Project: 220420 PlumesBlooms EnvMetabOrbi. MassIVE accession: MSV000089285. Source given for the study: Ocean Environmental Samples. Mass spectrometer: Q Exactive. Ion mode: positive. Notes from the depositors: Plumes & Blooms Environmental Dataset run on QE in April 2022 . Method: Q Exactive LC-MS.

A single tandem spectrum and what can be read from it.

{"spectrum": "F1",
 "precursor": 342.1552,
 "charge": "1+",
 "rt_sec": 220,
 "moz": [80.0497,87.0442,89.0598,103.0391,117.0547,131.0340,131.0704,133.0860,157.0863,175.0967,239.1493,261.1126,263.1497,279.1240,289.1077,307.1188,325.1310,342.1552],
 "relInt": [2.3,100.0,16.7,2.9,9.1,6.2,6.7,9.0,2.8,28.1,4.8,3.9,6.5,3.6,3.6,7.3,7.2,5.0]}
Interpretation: Composition C16H24NO7+; not identified further.
